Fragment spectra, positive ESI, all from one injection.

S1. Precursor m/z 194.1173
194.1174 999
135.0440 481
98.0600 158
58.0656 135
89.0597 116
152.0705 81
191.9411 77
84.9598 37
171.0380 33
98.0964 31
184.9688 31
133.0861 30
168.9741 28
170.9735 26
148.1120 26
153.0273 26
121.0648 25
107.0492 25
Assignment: Ion formula C11H16NO2+; adduct and structure open. Confidence 0.99. It comes off at 0.1 min.
Candidates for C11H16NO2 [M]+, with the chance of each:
6% C[N+](C)(C)CC(=O)c1ccc(O)cc1 (in silico)
4% (4-carboxyphenyl)methyl-trimethylazanium, C[N+](C)(C)Cc1ccc(C(=O)O)cc1
90% not listed
Assigned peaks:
58.0656 C3H8N+
98.0600 C5H8NO+ (C6H8O lost)
98.0964 C6H12N+ (C5H4O2 lost)
107.0492 C7H7O+ (C4H9NO lost)
121.0648 C8H9O+ (C3H7NO lost)
135.0440 C8H7O2+ (C3H9N lost)
148.1120 C10H14N+ (CH2O2 lost)
152.0705 C8H10NO2+ (C3H6 lost)
194.1174 C11H16NO2+ precursor

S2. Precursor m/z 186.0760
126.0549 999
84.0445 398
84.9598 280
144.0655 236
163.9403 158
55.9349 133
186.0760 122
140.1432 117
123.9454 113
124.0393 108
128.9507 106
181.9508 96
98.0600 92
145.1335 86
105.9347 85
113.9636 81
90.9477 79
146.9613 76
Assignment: Ion formula C8H12NO4+; adduct and structure open. Confidence 1.00. It comes off at 0.1 min.
Candidates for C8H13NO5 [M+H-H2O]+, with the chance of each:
17% CC(=O)NC1C2OCC(O2)C(O)C1O
83% not listed
Assigned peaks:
84.0445 C4H6NO+
98.0600 C5H8NO+ (C3H4O3 lost)
124.0393 C6H6NO2+ (C2H6O2 lost)
126.0549 C6H8NO2+ (C2H4O2 lost)
144.0655 C6H10NO3+ (C2H2O lost)
186.0760 C8H12NO4+ precursor

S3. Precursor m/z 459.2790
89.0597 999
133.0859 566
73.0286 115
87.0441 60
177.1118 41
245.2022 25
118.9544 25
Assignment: [M+H]+ of C20H42O11: decaethylene glycol, OCCOCCOCCOCCOCCOCCOCCOCCOCCOCCO. Likely class: Organooxygen compounds. Confidence 0.92. It comes off at 0.2 min.
Candidates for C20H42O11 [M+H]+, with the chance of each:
92% decaethylene glycol, OCCOCCOCCOCCOCCOCCOCCOCCOCCOCCO
8% not listed
Assigned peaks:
73.0286 C3H5O2+
87.0441 C4H7O2+
89.0597 C4H9O2+ (*CCOCCO)
133.0859 C6H13O3+ (*CCOCCOCCO)
177.1118 C8H17O4+ (*CCOCCOCCOCCO)

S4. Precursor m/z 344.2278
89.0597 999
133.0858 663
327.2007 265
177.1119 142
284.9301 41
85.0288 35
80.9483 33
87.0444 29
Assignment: [M+NH4]+ of C14H30O8: heptaethylene glycol, OCCOCCOCCOCCOCCOCCOCCO. Likely class: Organooxygen compounds. Confidence 0.96. It comes off at 0.3 min.
Candidates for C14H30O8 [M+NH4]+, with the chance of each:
96% heptaethylene glycol, OCCOCCOCCOCCOCCOCCOCCO
4% not listed
Assigned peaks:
89.0597 C4H9O2+ (*CCOCCO)
133.0858 C6H13O3+ (*CCOCCOCCO)
177.1119 C8H17O4+ (*CCOCCOCCOCCO)
327.2007 C14H31O8+ (NH3 lost)

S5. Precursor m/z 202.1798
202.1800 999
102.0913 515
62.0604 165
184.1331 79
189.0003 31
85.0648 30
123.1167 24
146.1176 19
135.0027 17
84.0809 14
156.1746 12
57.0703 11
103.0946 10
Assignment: Neutral formula C11H23NO2 ([M+H]+); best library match 4-Hydroxy-1-(2-hydroxyethyl)-2,2,6,6-tetramethylpiperidine, SMILES CC1(C)CC(O)CC(C)(C)N1CCO. It comes off at 0.3 min.
Assigned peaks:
62.0604 C2H8NO+
84.0809 C5H10N+ tetrahydropyridinium (piperidine type)
85.0648 C5H9O+
102.0913 C5H12NO+
123.1167 C9H15+ (C2H9NO2 lost)
146.1176 C7H16NO2+ (C4H8 lost)
202.1800 C11H24NO2+ precursor

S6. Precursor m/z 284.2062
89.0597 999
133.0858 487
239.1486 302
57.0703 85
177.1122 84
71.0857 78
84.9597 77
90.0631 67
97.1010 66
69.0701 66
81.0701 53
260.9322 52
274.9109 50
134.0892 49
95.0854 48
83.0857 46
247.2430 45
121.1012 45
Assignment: Ion C12H30NO6+, likely [M+NH4]+ of C12H26O6; structure open. Likely class: Organooxygen compounds. Confidence 0.94. It comes off at 0.3 min.
Candidates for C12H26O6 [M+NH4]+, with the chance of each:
12% 3,6,9,12,15-Pentaoxaheptadecan-1-ol, CCOCCOCCOCCOCCOCCO
88% not listed
Assigned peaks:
57.0703 C4H9+
69.0701 C5H9+
71.0857 C5H11+
81.0701 C6H9+
83.0857 C6H11+
89.0597 C4H9O2+
95.0854 C7H11+
97.1010 C7H13+
121.1012 C9H13+
133.0858 C6H13O3+
239.1486 C10H23O6+ (C2H7N lost)

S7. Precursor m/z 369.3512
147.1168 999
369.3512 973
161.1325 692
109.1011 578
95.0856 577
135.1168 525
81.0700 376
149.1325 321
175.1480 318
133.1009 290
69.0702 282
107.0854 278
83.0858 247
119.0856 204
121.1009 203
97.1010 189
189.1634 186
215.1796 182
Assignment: Ion formula C27H45+; adduct and structure open. Likely class: Steroids and steroid derivatives. Confidence 1.00. It comes off at 0.4 min.
Assigned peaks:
69.0702 C5H9+
81.0700 C6H9+
83.0858 C6H11+
95.0856 C7H11+
97.1010 C7H13+
107.0854 C8H11+
109.1011 C8H13+
119.0856 C9H11+
121.1009 C9H13+
133.1009 C10H13+
135.1168 C10H15+
147.1168 C11H15+
149.1325 C11H17+
161.1325 C12H17+
175.1480 C13H19+
189.1634 C14H21+
215.1796 C16H23+
369.3512 C27H45+ precursor

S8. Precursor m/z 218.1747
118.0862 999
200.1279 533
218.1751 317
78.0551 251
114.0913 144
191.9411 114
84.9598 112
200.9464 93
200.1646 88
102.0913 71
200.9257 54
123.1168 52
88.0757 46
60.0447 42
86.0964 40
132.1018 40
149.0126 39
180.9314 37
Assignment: Ion C11H24NO3+, likely [M+H]+ of C11H23NO3; structure open. Confidence 0.97. It comes off at 0.4 min.
Assigned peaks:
60.0447 C2H6NO+
78.0551 C2H8NO2+
86.0964 C5H12N+
88.0757 C4H10NO+
102.0913 C5H12NO+
114.0913 C6H12NO+
118.0862 C5H12NO2+
123.1168 C9H15+ (C2H9NO3 lost)
132.1018 C6H14NO2+ (C5H10O lost)
200.1646 C11H22NO2+ (H2O lost)
218.1751 C11H24NO3+ precursor

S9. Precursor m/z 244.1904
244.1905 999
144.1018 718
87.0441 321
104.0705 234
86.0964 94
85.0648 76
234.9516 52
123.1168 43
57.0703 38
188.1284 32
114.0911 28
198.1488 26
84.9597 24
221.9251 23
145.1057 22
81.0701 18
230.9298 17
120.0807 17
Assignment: Ion C13H26NO3+, likely [M+H]+ of C13H25NO3; structure open. Likely class: Piperidines. Confidence 0.96. It comes off at 0.5 min.
Candidates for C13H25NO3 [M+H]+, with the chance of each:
13% CC(=O)OCCN1C(C)(C)CC(O)CC1(C)C (in silico)
6% CC1(C)CC(O)CC(C)(C)N1CCCC(=O)O
81% not listed
Assigned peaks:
57.0703 C4H9+
85.0648 C5H9O+
86.0964 C5H12N+
87.0441 C4H7O2+
104.0705 C4H10NO2+
123.1168 C9H15+
144.1018 C7H14NO2+
188.1284 C9H18NO3+ (C4H8 lost)
244.1905 C13H26NO3+ precursor

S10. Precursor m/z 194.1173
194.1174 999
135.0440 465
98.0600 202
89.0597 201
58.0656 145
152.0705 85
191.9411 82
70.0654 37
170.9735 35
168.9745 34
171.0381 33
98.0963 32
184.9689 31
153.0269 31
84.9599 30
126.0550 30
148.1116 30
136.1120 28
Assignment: Ion formula C11H16NO2+; adduct and structure open. Confidence 0.99. It comes off at 0.6 min.
Candidates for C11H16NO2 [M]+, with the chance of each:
6% C[N+](C)(C)CC(=O)c1ccc(O)cc1 (in silico)
4% (4-carboxyphenyl)methyl-trimethylazanium, C[N+](C)(C)Cc1ccc(C(=O)O)cc1
90% not listed
Assigned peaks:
58.0656 C3H8N+
70.0654 C4H8N+
98.0600 C5H8NO+ (C6H8O lost)
98.0963 C6H12N+ (C5H4O2 lost)
126.0550 C6H8NO2+ (C5H8 lost)
135.0440 C8H7O2+ (C3H9N lost)
136.1120 C9H14N+ (C2H2O2 lost)
148.1116 C10H14N+ (CH2O2 lost)
152.0705 C8H10NO2+ (C3H6 lost)
194.1174 C11H16NO2+ precursor

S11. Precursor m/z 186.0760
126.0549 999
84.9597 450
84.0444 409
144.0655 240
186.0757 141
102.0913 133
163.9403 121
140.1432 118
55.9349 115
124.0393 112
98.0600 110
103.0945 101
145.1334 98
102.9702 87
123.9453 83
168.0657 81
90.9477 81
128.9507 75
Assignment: Ion formula C8H12NO4+; adduct and structure open. Confidence 1.00. It comes off at 0.6 min.
Candidates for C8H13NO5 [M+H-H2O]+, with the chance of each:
17% CC(=O)NC1C2OCC(O2)C(O)C1O
83% not listed
Assigned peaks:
84.0444 C4H6NO+
98.0600 C5H8NO+ (C3H4O3 lost)
102.0913 C5H12NO+ (C3O3 lost)
124.0393 C6H6NO2+ (C2H6O2 lost)
126.0549 C6H8NO2+ (C2H4O2 lost)
144.0655 C6H10NO3+ (C2H2O lost)
168.0657 C8H10NO3+ (H2O lost)
186.0757 C8H12NO4+ precursor

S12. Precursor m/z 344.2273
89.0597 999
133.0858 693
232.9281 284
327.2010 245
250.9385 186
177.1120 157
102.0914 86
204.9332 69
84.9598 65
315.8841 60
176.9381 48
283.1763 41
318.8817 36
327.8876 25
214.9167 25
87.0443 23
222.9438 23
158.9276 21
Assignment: [M+NH4]+ of C14H30O8: heptaethylene glycol, OCCOCCOCCOCCOCCOCCOCCO. Likely class: Organooxygen compounds. Confidence 0.92. It comes off at 0.8 min.
Candidates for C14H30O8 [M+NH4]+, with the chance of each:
92% heptaethylene glycol, OCCOCCOCCOCCOCCOCCOCCO
8% not listed
Assigned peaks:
89.0597 C4H9O2+ (*CCOCCO)
133.0858 C6H13O3+ (*CCOCCOCCO)
177.1120 C8H17O4+ (*CCOCCOCCOCCO)
283.1763 C12H27O7+ (*OCCOCCOCCOCCOCCOCCO)
327.2010 C14H31O8+ (NH3 lost)

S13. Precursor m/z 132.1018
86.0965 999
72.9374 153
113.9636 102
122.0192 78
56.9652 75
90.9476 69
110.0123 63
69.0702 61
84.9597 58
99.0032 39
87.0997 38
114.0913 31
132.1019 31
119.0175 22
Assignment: Ion C6H14NO2+, likely [M+H]+ of C6H13NO2; structure open. Likely class: Carboxylic acids and derivatives. Confidence 0.98. It comes off at 0.9 min.
Candidates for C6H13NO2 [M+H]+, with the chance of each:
25% Leucine, CC(C)CC(N)C(=O)O
12% Isoleucine, CCC(C)C(N)C(=O)O
5% Norleucine, CCCCC(N)C(=O)O
58% not listed
Assigned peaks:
69.0702 C5H9+ (CH5NO2 lost)
86.0965 C5H12N+ (CH2O2 lost)
132.1019 C6H14NO2+ precursor

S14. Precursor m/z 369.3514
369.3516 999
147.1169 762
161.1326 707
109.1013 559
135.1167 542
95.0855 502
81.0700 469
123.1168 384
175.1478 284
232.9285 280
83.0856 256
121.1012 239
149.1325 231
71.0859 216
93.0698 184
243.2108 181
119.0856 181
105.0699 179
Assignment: Ion formula C27H45+; adduct and structure open. Likely class: Steroids and steroid derivatives. Confidence 1.00. It comes off at 0.9 min.
Assigned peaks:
71.0859 C5H11+
81.0700 C6H9+
83.0856 C6H11+
93.0698 C7H9+
95.0855 C7H11+
105.0699 C8H9+
109.1013 C8H13+
119.0856 C9H11+
121.1012 C9H13+
123.1168 C9H15+
135.1167 C10H15+
147.1169 C11H15+
149.1325 C11H17+
161.1326 C12H17+
175.1478 C13H19+
243.2108 C18H27+
369.3516 C27H45+ precursor

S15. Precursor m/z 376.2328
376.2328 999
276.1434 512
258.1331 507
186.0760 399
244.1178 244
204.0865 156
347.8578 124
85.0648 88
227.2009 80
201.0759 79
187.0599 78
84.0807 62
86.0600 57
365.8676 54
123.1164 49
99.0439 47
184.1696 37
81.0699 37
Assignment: Level 4: C18H33NO7 | [M+H]+. It comes off at 1.2 min.
Assigned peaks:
81.0699 C6H9+
84.0807 C5H10N+
85.0648 C5H9O+
86.0600 C4H8NO+
99.0439 C5H7O2+
123.1164 C9H15+
184.1696 C11H22NO+
186.0760 C8H12NO4+
187.0599 C8H11O5+
201.0759 C9H13O5+
204.0865 C8H14NO5+
227.2009 C14H27O2+
244.1178 C11H18NO5+
258.1331 C12H20NO5+
276.1434 C12H22NO6+
376.2328 C18H34NO7+ precursor

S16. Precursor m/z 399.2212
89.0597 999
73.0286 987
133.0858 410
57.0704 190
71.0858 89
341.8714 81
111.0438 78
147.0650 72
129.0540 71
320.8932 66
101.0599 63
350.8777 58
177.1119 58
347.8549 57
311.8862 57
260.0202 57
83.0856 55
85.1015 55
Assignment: Ion C17H35O10+, likely [M+H]+ of C17H34O10; structure open. Confidence 0.90. It comes off at 1.6 min.
Candidates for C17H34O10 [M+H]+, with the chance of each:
17% O=COCCOCCOCCOCCOCCOCCOCCOCCO (in silico)
15% O=C(O)CCOCCOCCOCCOCCOCCOCCOCCO
68% not listed
Assigned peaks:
57.0704 C4H9+
71.0858 C5H11+
73.0286 C3H5O2+
83.0856 C6H11+
85.1015 C6H13+
89.0597 C4H9O2+
101.0599 C5H9O2+
111.0438 C6H7O2+
129.0540 C6H9O3+
133.0858 C6H13O3+
147.0650 C6H11O4+
177.1119 C8H17O4+

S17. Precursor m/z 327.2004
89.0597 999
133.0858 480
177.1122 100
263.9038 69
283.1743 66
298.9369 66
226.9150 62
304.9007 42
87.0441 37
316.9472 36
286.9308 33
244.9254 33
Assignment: [M+H]+ of C14H30O8: heptaethylene glycol, OCCOCCOCCOCCOCCOCCOCCO. Likely class: Organooxygen compounds. Confidence 0.97. It comes off at 1.7 min.
Candidates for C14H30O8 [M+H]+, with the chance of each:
97% heptaethylene glycol, OCCOCCOCCOCCOCCOCCOCCO
3% not listed
Assigned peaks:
89.0597 C4H9O2+ (*CCOCCO)
133.0858 C6H13O3+ (*CCOCCOCCO)
177.1122 C8H17O4+ (*CCOCCOCCOCCO)
283.1743 C12H27O7+ (C2H4O lost)

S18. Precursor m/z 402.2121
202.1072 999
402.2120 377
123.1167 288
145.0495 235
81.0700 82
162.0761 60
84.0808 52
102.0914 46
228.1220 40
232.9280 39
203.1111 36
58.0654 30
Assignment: Ion C19H32NO8+, likely [M+H]+ of C19H31NO8; structure open. Likely class: Carboxylic acids and derivatives. Confidence 0.98. It comes off at 2.1 min.
Candidates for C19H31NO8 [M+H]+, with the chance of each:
22% CC1(C)CC(OC(=O)CCC(=O)O)CC(C)(C)N1CCOC(=O)CCC(=O)O (in silico)
78% not listed
Assigned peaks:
81.0700 C6H9+
84.0808 C5H10N+
102.0914 C5H12NO+
123.1167 C9H15+
145.0495 C6H9O4+
162.0761 C6H12NO4+
202.1072 C9H16NO4+
402.2120 C19H32NO8+ precursor

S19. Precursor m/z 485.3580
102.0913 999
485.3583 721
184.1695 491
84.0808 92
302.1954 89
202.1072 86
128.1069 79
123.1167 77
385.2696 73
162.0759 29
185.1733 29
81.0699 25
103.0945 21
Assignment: Ion C26H49N2O6+, likely [M+H]+ of C26H48N2O6; structure open. Likely class: Piperidines. Confidence 0.97. It comes off at 2.1 min.
Candidates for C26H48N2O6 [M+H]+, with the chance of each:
49% CC1(C)CC(OC(=O)CCC(=O)OC2CC(C)(C)N(CCO)C(C)(C)C2)CC(C)(C)N1CCO
5% CCON1C(C)(C)CC(OC(=O)CCC(=O)OC2CC(C)(C)N(OCC)C(C)(C)C2)CC1(C)C
46% not listed
Assigned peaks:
84.0808 C5H10N+
102.0913 C5H12NO+
123.1167 C9H15+
128.1069 C7H14NO+
184.1695 C11H22NO+
202.1072 C9H16NO4+
302.1954 C15H28NO5+
385.2696 C20H37N2O5+
485.3583 C26H49N2O6+ precursor

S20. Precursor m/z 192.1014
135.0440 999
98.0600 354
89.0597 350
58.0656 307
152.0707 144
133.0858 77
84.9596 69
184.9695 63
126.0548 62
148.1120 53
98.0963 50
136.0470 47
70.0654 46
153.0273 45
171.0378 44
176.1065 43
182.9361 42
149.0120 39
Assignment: Ion formula C11H14NO2+; adduct and structure open. Confidence 0.94. It comes off at 2.1 min.
Assigned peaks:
58.0656 C3H8N+
70.0654 C4H8N+
98.0600 C5H8NO+ (C6H6O lost)
126.0548 C6H8NO2+ (C5H6 lost)
135.0440 C8H7O2+ (C3H7N lost)
148.1120 C10H14N+ (CO2 lost)
152.0707 C8H10NO2+ (C3H4 lost)

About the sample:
Mass spectrometer: Q Exactive
Sample: a blank or control run
Study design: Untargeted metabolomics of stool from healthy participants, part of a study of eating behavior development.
This injection: method: C18 RP-UHPLC, Q Exactive, positive mode
Dataset: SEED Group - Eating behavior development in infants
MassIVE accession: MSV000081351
